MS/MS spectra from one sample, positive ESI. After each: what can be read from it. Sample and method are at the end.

spec = Spectrum(Title="F1", ChargeState="1+", Precursor=442.3890, peaks=[(81.0700, 3), (83.0856, 1), (85.0285, 100, "C4H5O2+"), (85.1013, 1), (86.0318, 4), (95.0854, 3), (97.1011, 1), (107.0854, 1), (109.1012, 3), (111.1167, 1), (121.1013, 1), (123.1169, 2), (135.1168, 1), (137.1326, 1), (144.1017, 3), (281.2846, 1), (324.3254, 1), (383.3156, 5, "C23H43O4+ (loss of C3H9N)"), (384.3192, 2), (442.3888, 50, "C26H52NO4+ (precursor)")])
-> CAR 19:0, C26H51NO4, [M+H]+; acylcarnitine by its class-specific fragments. Eluted at 491 s.

spec = Spectrum(Title="F2", ChargeState="1+", Precursor=770.6036, peaks=[(81.0699, 5, "C6H9+"), (83.0856, 5), (85.1012, 47), (86.0965, 94, "C5H12N+"), (87.0996, 4), (95.0855, 7, "C7H11+"), (97.1012, 3), (99.1168, 4), (109.1012, 4), (124.9996, 3), (146.9817, 100, "C2H5NaO4P+"), (147.9851, 3), (184.0732, 69), (447.3458, 5), (565.5552, 28, "C37H73O3+"), (566.5575, 13), (587.5370, 11), (588.5408, 5), (711.5297, 95, "C39H77NaO7P+ (loss of C3H9N)"), (712.5331, 51), (713.5364, 7), (770.6033, 57, "C42H86NNaO7P+ (precursor)")])
-> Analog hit: PC 34:0 | [M+Na]+ | delta -13.9793 | +H2 -O. Likely C42H86NO7P, observed as [M+Na]+. Treat the relationship as a lead only. Eluted at 494 s.

spec = Spectrum(Title="F3", ChargeState="1+", Precursor=835.6664, peaks=[(81.0690, 3), (83.0846, 2), (86.0954, 48, "C5H12N+"), (87.0995, 3), (95.0843, 4), (121.1011, 3), (146.9817, 44, "C2H5NaO4P+"), (163.1118, 5, "C11H15O+"), (164.1141, 2), (184.0732, 2), (219.1742, 21, "C15H23O+"), (220.1777, 7), (271.1652, 2), (612.6052, 4), (613.6102, 2), (652.5999, 100), (653.6033, 54), (654.6108, 9), (776.5923, 84, "C44H84NNaO6P+ (loss of C3H9N)"), (777.5955, 52), (778.6013, 12), (835.6658, 45, "C47H93N2NaO6P+ (precursor)")])
-> Lipid SM 42:2;O2 (C47H93N2O6P, [M+Na]+); chains and positions are not fixed. Estimated probability 0.98. Eluted at 496 s.

spec = Spectrum(Title="F4", ChargeState="1+", Precursor=267.2677, peaks=[(79.0543, 3), (81.0700, 61, "C6H9+ (loss of C12H26O)"), (82.0734, 4), (83.0856, 35, "C6H11+ (loss of C12H24O)"), (85.0649, 4), (85.1012, 55, "C6H13+ (loss of C12H22O)"), (86.1046, 4), (93.0698, 4, "C7H9+ (loss of C11H26O)"), (95.0855, 100, "C7H11+ (loss of C11H24O)"), (96.0888, 8), (97.1012, 34, "C7H13+ (loss of C11H22O)"), (98.1045, 3), (99.0803, 3), (107.0855, 2), (109.1011, 45, "C8H13+ (loss of C10H22O)"), (110.1045, 5), (111.1168, 10, "C8H15+ (loss of C10H20O)"), (121.1010, 4), (123.1167, 17), (135.1168, 5, "C10H15+ (loss of C8H20O)"), (137.1323, 6, "C10H17+ (loss of C8H18O)"), (149.1326, 3)])
-> Composition C18H35O+; not identified further. Estimated probability 1.00. Eluted at 496 s.

spec = Spectrum(Title="F5", ChargeState="1+", Precursor=458.4203, peaks=[(81.0700, 10, "C6H9+"), (83.0856, 4, "C6H11+"), (85.1012, 7, "C6H13+"), (95.0855, 9, "C7H11+"), (96.0807, 2), (97.0648, 2), (97.1012, 4), (98.0964, 26, "C6H12N+"), (109.1011, 7, "C8H13+"), (114.0914, 5, "C6H12NO+"), (116.1070, 10, "C6H14NO+"), (117.0099, 3), (119.0855, 5, "C9H11+"), (123.1167, 3), (138.1276, 3), (156.1383, 33, "C9H18NO+"), (157.1419, 4), (174.1488, 100, "C9H20NO2+"), (175.1523, 10), (325.3097, 56, "C21H41O2+ (loss of C6H15NO2)"), (326.3131, 15), (458.4203, 85, "C27H56NO4+ (precursor)")])
-> Composition C27H56NO4+; not identified further. Estimated probability 0.97. Eluted at 497 s.

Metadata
Organisms in the study include: Homo sapiens, Propionibacterium acnes
Instrument: Q Exactive
Preparation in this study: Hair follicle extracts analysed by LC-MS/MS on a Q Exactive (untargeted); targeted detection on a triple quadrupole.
Dataset: hair follicles propimycin detection
Keywords: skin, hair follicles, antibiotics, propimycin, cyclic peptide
